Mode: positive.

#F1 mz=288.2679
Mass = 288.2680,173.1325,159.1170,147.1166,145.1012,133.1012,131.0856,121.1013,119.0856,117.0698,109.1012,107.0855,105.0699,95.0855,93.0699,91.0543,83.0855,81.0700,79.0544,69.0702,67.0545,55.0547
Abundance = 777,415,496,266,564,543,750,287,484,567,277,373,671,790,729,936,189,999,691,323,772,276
assignment = C20H34N+ (precursor),C13H17+ loss of C7H17N,C12H15+ loss of C8H19N,C11H15+ loss of C9H19N,C11H13+ loss of C9H21N,C10H13+ loss of C10H21N,C10H11+ loss of C10H23N,C9H13+ loss of C11H21N,C9H11+ loss of C11H23N,C9H9+ loss of C11H25N,C8H13+ loss of C12H21N,C8H11+ loss of C12H23N,C8H9+ loss of C12H25N,C7H11+ loss of C13H23N,C7H9+ loss of C13H25N,C7H7+ loss of C13H27N,C6H11+,C6H9+,C6H7+,C5H9+,C5H7+,C4H7+
-> Composition C20H34N+; not identified further. Elutes at 2.7 min.
Structure candidates for C20H33N [M+H]+, most likely first: icosa-5,8,11,14,17-pentaen-1-amine, CCC=CCC=CCC=CCC=CCC=CCCCCN, p=0.25; something else, p=0.75

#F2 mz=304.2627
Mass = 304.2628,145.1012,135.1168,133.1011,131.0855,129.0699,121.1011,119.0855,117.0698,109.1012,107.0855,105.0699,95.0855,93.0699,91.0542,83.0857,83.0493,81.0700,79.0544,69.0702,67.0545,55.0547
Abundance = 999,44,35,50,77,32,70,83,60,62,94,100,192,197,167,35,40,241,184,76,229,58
assignment = C20H34NO+ (precursor),C11H13+ loss of C9H21NO,C10H15+ loss of C10H19NO,C10H13+ loss of C10H21NO,C10H11+ loss of C10H23NO,C10H9+ loss of C10H25NO,C9H13+ loss of C11H21NO,C9H11+ loss of C11H23NO,C9H9+ loss of C11H25NO,C8H13+ loss of C12H21NO,C8H11+ loss of C12H23NO,C8H9+ loss of C12H25NO,C7H11+,C7H9+,C7H7+,C6H11+,C5H7O+,C6H9+,C6H7+,C5H9+,C5H7+,C4H7+
-> Composition C20H34NO+; not identified further. Elutes at 2.7 min.

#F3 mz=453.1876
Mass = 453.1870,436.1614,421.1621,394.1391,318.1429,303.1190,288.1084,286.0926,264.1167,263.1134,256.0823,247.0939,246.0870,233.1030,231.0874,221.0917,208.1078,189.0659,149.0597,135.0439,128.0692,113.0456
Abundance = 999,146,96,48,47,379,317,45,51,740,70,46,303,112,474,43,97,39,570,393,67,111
assignment = C22H25N6O5+ (precursor),C22H22N5O5+ loss of NH3,C21H21N6O4+ loss of CH4O,C21H20N3O5+ loss of CH5N3,-,C13H15N6O3+ loss of C9H10O2,C13H14N5O3+ loss of C9H11NO2,C13H12N5O3+ loss of C9H13NO2,-,C12H15N4O3+ loss of C10H10N2O2,C12H10N5O2+ loss of C10H15NO3,C10H11N6O2+,C12H12N3O3+,C11H13N4O2+,C11H11N4O2+,C11H13N2O3+,C10H14N3O2+,C10H9N2O2+,C9H9O2+,C8H7O2+,-,-
-> C22H25N6O5+; most likely C22H24N6O5 as [M+H]+. No structure assigned. Elutes at 2.8 min.

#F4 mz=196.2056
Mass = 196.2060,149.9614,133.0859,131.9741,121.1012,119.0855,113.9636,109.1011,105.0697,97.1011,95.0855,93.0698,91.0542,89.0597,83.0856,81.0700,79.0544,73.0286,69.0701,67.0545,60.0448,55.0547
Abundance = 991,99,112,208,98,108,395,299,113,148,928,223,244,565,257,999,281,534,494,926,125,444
assignment = C13H26N+ (precursor),-,-,-,-,-,-,C8H13+ loss of C5H13N,-,C7H13+ loss of C6H13N,C7H11+ loss of C6H15N,C7H9+ loss of C6H17N,-,-,C6H11+ loss of C7H15N,C6H9+ loss of C7H17N,C6H7+ loss of C7H19N,-,C5H9+ loss of C8H17N,C5H7+ loss of C8H19N,-,C4H7+ loss of C9H19N
-> Composition C13H26N+; not identified further. Elutes at 2.8 min.

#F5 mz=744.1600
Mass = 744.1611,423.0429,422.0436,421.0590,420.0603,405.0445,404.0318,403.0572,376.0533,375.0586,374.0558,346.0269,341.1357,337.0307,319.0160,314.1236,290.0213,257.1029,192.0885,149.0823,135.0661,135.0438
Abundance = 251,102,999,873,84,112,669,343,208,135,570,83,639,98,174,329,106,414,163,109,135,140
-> No annotation. Elutes at 2.8 min.

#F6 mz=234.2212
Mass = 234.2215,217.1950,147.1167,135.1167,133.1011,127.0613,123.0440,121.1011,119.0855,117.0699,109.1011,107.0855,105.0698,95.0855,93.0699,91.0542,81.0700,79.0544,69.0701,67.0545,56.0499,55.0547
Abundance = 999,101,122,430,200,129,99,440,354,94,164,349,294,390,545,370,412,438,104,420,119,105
assignment = C16H28N+ (precursor),C16H25+ loss of NH3,C11H15+ loss of C5H13N,C10H15+ loss of C6H13N,C10H13+ loss of C6H15N,-,-,C9H13+ loss of C7H15N,C9H11+ loss of C7H17N,C9H9+ loss of C7H19N,C8H13+ loss of C8H15N,C8H11+ loss of C8H17N,C8H9+ loss of C8H19N,C7H11+ loss of C9H17N,C7H9+ loss of C9H19N,C7H7+ loss of C9H21N,C6H9+ loss of C10H19N,C6H7+ loss of C10H21N,C5H9+ loss of C11H19N,C5H7+ loss of C11H21N,C3H6N+ loss of C13H22,C4H7+ loss of C12H21N
-> Composition C16H28N+; not identified further. Elutes at 2.8 min.

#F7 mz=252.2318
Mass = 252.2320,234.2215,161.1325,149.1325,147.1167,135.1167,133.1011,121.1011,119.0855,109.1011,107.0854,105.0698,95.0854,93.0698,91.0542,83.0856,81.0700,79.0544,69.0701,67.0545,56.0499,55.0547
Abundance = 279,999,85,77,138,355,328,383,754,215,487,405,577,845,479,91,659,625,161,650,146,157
assignment = C16H30NO+ (precursor),C16H28N+ loss of H2O,-,C11H17+ loss of C5H13NO,-,C10H15+ loss of C6H15NO,C10H13+ loss of C6H17NO,C9H13+ loss of C7H17NO,C9H11+ loss of C7H19NO,C8H13+ loss of C8H17NO,C8H11+ loss of C8H19NO,C8H9+ loss of C8H21NO,C7H11+ loss of C9H19NO,C7H9+ loss of C9H21NO,C7H7+ loss of C9H23NO,C6H11+ loss of C10H19NO,C6H9+ loss of C10H21NO,C6H7+ loss of C10H23NO,C5H9+ loss of C11H21NO,C5H7+ loss of C11H23NO,C3H6N+ loss of C13H24O,C4H7+ loss of C12H23NO
-> C16H30NO+; most likely C16H29NO as [M+H]+. No structure assigned. Elutes at 2.8 min.

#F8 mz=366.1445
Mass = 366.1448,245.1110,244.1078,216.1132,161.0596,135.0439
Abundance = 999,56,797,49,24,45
assignment = C20H20N3O4+ (precursor),-,C13H14N3O2+ loss of C7H6O2,C12H14N3O+ loss of C8H6O3,-,C8H7O2+
-> Composition C20H20N3O4+; not identified further. Likely class: Benzodioxoles. Elutes at 2.9 min.

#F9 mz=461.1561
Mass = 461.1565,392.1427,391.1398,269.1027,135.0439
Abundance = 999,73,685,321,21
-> No annotation. Elutes at 2.9 min.

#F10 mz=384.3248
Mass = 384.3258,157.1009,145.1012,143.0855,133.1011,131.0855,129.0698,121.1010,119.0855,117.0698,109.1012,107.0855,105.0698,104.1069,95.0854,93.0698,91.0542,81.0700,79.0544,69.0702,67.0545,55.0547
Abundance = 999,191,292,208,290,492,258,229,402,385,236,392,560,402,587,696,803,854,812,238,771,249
assignment = C26H42NO+ (precursor),C12H13+,C11H13+,C11H11+,C10H13+,C10H11+,C10H9+,C9H13+,C9H11+,C9H9+,C8H13+,C8H11+,C8H9+,C5H14NO+,C7H11+,C7H9+,C7H7+,C6H9+,C6H7+,C5H9+,C5H7+,C4H7+
-> Composition C26H42NO+; not identified further. Elutes at 2.9 min.

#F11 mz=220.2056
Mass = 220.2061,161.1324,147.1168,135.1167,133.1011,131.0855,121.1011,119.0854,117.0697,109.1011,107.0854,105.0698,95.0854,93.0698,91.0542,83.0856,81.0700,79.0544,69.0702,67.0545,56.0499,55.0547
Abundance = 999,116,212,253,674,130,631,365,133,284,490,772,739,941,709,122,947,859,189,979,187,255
assignment = C15H26N+ (precursor),C12H17+ loss of C3H9N,C11H15+ loss of C4H11N,C10H15+ loss of C5H11N,C10H13+ loss of C5H13N,-,C9H13+ loss of C6H13N,C9H11+ loss of C6H15N,C9H9+ loss of C6H17N,C8H13+ loss of C7H13N,C8H11+ loss of C7H15N,C8H9+ loss of C7H17N,C7H11+ loss of C8H15N,C7H9+ loss of C8H17N,C7H7+ loss of C8H19N,C6H11+ loss of C9H15N,C6H9+ loss of C9H17N,C6H7+ loss of C9H19N,C5H9+ loss of C10H17N,C5H7+ loss of C10H19N,-,C4H7+ loss of C11H19N
-> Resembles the [M+H]+ spectrum of b-Caryophyllene oxide (C=C1CCC2OC2(C)CCC2C1CC2(C)C, m/z 221.1900); the precursor differs by +HN -O. (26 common, 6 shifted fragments) So [M+H]+ of C15H25N. Most simply O replaced by NH (such as acid to amide), position undetermined. Treat the relationship as a lead only. Elutes at 3.0 min.

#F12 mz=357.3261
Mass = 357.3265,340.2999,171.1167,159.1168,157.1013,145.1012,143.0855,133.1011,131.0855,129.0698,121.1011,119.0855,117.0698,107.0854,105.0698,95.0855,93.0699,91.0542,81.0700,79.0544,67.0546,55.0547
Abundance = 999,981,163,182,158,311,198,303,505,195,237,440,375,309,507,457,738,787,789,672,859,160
assignment = C24H41N2+ (precursor),C24H38N+ loss of NH3,C13H15+ loss of C11H26N2,C12H15+ loss of C12H26N2,C12H13+,C11H13+,C11H11+,C10H13+,C10H11+,C10H9+,C9H13+,C9H11+,C9H9+,C8H11+,C8H9+,C7H11+,C7H9+,C7H7+,C6H9+,C6H7+,C5H7+,C4H7+
-> C24H41N2+; most likely C24H40N2 as [M+H]+. No structure assigned. Elutes at 3.0 min.

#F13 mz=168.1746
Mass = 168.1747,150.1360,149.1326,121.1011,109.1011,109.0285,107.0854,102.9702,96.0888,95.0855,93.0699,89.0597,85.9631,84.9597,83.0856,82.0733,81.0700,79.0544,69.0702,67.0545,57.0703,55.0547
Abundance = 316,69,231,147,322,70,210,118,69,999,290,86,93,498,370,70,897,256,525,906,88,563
assignment = C11H22N+ (precursor),-,-,-,C8H13+ loss of C3H9N,-,-,-,-,C7H11+ loss of C4H11N,-,-,-,-,C6H11+ loss of C5H11N,-,C6H9+ loss of C5H13N,C6H7+ loss of C5H15N,C5H9+ loss of C6H13N,C5H7+ loss of C6H15N,C4H9+ loss of C7H13N,C4H7+ loss of C7H15N
-> Composition C11H22N+; not identified further. Elutes at 3.0 min.

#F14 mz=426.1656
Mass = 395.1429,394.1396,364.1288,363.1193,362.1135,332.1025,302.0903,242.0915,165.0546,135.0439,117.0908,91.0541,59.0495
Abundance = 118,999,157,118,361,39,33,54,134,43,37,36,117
assignment = -,C21H20N3O5+ loss of CH4O,C20H18N3O4+ loss of C2H6O2,-,C20H16N3O4+ loss of C2H8O2,-,-,C13H12N3O2+ loss of C9H12O4,C9H9O3+,C8H7O2+,-,-,C3H7O+
-> C22H24N3O6+; most likely C22H23N3O6 as [M+H]+. No structure assigned. Elutes at 3.0 min.

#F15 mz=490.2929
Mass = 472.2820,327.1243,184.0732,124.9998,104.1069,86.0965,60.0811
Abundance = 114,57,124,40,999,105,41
assignment = C24H43NO6P+ loss of H2O,-,C5H15NO4P+,C2H6O4P+,C5H14NO+,C5H12N+,C3H10N+
-> C24H45NO7P+; most likely C24H44NO7P as [M+H]+. No structure assigned. Likely class: Glycerophospholipids. Elutes at 3.0 min.

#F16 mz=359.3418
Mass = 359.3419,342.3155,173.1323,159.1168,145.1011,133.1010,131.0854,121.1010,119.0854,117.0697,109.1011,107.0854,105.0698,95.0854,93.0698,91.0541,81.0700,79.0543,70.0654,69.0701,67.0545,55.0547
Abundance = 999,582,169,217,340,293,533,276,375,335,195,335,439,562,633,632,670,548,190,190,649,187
assignment = C24H43N2+ (precursor),C24H40N+ loss of NH3,C13H17+ loss of C11H26N2,C12H15+,C11H13+,C10H13+,C10H11+,C9H13+,C9H11+,C9H9+,C8H13+,C8H11+,C8H9+,C7H11+,C7H9+,C7H7+,C6H9+,C6H7+,C4H8N+,C5H9+,C5H7+,C4H7+
-> C24H43N2+; most likely C24H42N2 as [M+H]+. No structure assigned. Elutes at 3.0 min.

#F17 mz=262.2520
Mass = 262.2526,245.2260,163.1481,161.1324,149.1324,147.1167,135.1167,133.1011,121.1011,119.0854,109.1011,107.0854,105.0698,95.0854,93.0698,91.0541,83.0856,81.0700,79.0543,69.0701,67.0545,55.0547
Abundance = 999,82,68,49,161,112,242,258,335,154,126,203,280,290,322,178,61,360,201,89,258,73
assignment = C18H32N+ (precursor),C18H29+ loss of NH3,C12H19+ loss of C6H13N,C12H17+ loss of C6H15N,C11H17+ loss of C7H15N,C11H15+ loss of C7H17N,C10H15+ loss of C8H17N,C10H13+ loss of C8H19N,C9H13+ loss of C9H19N,C9H11+ loss of C9H21N,C8H13+ loss of C10H19N,C8H11+ loss of C10H21N,C8H9+ loss of C10H23N,C7H11+ loss of C11H21N,C7H9+ loss of C11H23N,C7H7+ loss of C11H25N,C6H11+ loss of C12H21N,C6H9+ loss of C12H23N,C6H7+ loss of C12H25N,C5H9+ loss of C13H23N,C5H7+ loss of C13H25N,C4H7+
-> Composition C18H32N+; not identified further. Elutes at 3.1 min.

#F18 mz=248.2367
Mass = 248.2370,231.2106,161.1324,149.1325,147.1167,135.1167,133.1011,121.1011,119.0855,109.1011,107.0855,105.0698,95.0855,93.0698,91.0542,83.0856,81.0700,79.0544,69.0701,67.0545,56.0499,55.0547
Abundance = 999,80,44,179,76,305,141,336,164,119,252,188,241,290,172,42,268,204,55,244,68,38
assignment = C17H30N+ (precursor),C17H27+ loss of NH3,C12H17+ loss of C5H13N,C11H17+ loss of C6H13N,C11H15+ loss of C6H15N,C10H15+ loss of C7H15N,C10H13+ loss of C7H17N,C9H13+ loss of C8H17N,C9H11+ loss of C8H19N,C8H13+ loss of C9H17N,C8H11+ loss of C9H19N,C8H9+ loss of C9H21N,C7H11+ loss of C10H19N,C7H9+ loss of C10H21N,C7H7+ loss of C10H23N,C6H11+ loss of C11H19N,C6H9+ loss of C11H21N,C6H7+ loss of C11H23N,C5H9+ loss of C12H21N,C5H7+ loss of C12H23N,C3H6N+ loss of C14H24,C4H7+ loss of C13H23N
-> Composition C17H30N+; not identified further. Elutes at 3.1 min.

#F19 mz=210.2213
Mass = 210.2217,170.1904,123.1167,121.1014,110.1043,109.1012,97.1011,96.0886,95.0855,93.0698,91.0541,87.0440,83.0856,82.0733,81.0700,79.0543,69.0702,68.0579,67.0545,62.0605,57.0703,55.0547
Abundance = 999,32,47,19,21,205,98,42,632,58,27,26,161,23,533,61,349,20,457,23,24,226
assignment = C14H28N+ (precursor),C11H24N+ loss of C3H4,C9H15+ loss of C5H13N,-,-,C8H13+ loss of C6H15N,C7H13+ loss of C7H15N,-,C7H11+ loss of C7H17N,C7H9+ loss of C7H19N,-,-,C6H11+ loss of C8H17N,-,C6H9+ loss of C8H19N,C6H7+ loss of C8H21N,C5H9+ loss of C9H19N,-,C5H7+ loss of C9H21N,-,-,C4H7+ loss of C10H21N
-> Composition C14H28N+; not identified further. Elutes at 3.1 min.

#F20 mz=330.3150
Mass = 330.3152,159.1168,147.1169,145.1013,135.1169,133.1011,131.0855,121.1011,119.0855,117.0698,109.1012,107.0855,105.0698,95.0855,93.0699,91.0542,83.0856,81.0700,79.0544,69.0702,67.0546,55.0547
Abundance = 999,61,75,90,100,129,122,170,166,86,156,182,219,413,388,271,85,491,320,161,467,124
assignment = C23H40N+ (precursor),C12H15+ loss of C11H25N,C11H15+ loss of C12H25N,C11H13+ loss of C12H27N,C10H15+ loss of C13H25N,C10H13+ loss of C13H27N,C10H11+ loss of C13H29N,C9H13+,C9H11+,C9H9+,C8H13+,C8H11+,C8H9+,C7H11+,C7H9+,C7H7+,C6H11+,C6H9+,C6H7+,C5H9+,C5H7+,C4H7+
-> Ion formula probably C23H40N+. Elutes at 3.1 min.

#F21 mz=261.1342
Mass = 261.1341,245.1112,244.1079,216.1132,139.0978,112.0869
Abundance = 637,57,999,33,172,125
assignment = C13H17N4O2+ (precursor),-,C13H14N3O2+ loss of NH3,-,C6H11N4+ loss of C7H6O2,C5H10N3+ loss of C8H7NO2
-> C13H17N4O2+; most likely C13H16N4O2 as [M+H]+. No structure assigned. Likely class: Benzodioxoles. Elutes at 3.1 min.

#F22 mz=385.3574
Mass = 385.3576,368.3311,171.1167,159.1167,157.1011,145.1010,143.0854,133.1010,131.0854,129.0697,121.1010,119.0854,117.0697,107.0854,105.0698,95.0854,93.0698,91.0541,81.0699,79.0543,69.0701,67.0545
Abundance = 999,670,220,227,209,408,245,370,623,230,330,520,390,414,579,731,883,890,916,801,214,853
assignment = C26H45N2+ (precursor),C26H42N+ loss of NH3,C13H15+,C12H15+,C12H13+,C11H13+,C11H11+,C10H13+,C10H11+,C10H9+,C9H13+,C9H11+,C9H9+,C8H11+,C8H9+,C7H11+,C7H9+,C7H7+,C6H9+,C6H7+,C5H9+,C5H7+
-> C26H45N2+; most likely C26H44N2 as [M+H]+. No structure assigned. Elutes at 3.2 min.

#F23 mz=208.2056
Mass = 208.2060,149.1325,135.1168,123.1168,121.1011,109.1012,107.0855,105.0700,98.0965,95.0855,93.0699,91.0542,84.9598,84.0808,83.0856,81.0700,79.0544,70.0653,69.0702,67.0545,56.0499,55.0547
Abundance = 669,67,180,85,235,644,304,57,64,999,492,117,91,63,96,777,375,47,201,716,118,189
assignment = C14H26N+ (precursor),C11H17+ loss of C3H9N,C10H15+ loss of C4H11N,C9H15+ loss of C5H11N,C9H13+ loss of C5H13N,C8H13+ loss of C6H13N,C8H11+ loss of C6H15N,C8H9+ loss of C6H17N,C6H12N+ loss of C8H14,C7H11+ loss of C7H15N,C7H9+ loss of C7H17N,C7H7+ loss of C7H19N,-,C5H10N+ loss of C9H16,C6H11+ loss of C8H15N,C6H9+ loss of C8H17N,C6H7+ loss of C8H19N,C4H8N+ loss of C10H18,C5H9+ loss of C9H17N,C5H7+ loss of C9H19N,C3H6N+ loss of C11H20,C4H7+ loss of C10H19N
-> C14H26N+; most likely C14H25N as [M+H]+. No structure assigned. Elutes at 3.2 min.

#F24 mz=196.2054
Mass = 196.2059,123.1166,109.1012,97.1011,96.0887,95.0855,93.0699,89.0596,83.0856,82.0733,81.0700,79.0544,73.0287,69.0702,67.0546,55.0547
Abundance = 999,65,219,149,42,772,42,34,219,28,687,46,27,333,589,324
assignment = C13H26N+ (precursor),C9H15+ loss of C4H11N,C8H13+ loss of C5H13N,C7H13+ loss of C6H13N,-,C7H11+ loss of C6H15N,C7H9+ loss of C6H17N,-,C6H11+ loss of C7H15N,-,C6H9+ loss of C7H17N,C6H7+ loss of C7H19N,-,C5H9+ loss of C8H17N,C5H7+ loss of C8H19N,C4H7+ loss of C9H19N
-> Composition C13H26N+; not identified further. Elutes at 3.2 min.

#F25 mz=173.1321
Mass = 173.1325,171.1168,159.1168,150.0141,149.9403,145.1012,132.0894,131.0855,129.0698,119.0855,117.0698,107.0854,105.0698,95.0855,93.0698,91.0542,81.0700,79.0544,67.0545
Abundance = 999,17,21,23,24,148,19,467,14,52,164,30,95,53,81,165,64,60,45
assignment = C13H17+ (precursor),-,C12H15+ loss of CH2,-,-,C11H13+ loss of C2H4,-,C10H11+ loss of C3H6,-,C9H11+ loss of C4H6,C9H9+ loss of C4H8,C8H11+ loss of C5H6,C8H9+ loss of C5H8,C7H11+ loss of C6H6,C7H9+ loss of C6H8,C7H7+ loss of C6H10,C6H9+ loss of C7H8,C6H7+ loss of C7H10,C5H7+ loss of C8H10
-> Composition C13H17+; not identified further. Possibly formed in the source. Elutes at 3.2 min.

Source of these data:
Source given for the study: environmental samples
Instrument: Q Exactive
Preparation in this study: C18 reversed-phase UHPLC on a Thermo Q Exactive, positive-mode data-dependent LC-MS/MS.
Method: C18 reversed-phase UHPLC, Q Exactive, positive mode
Project: EMP 500 Metabolomics
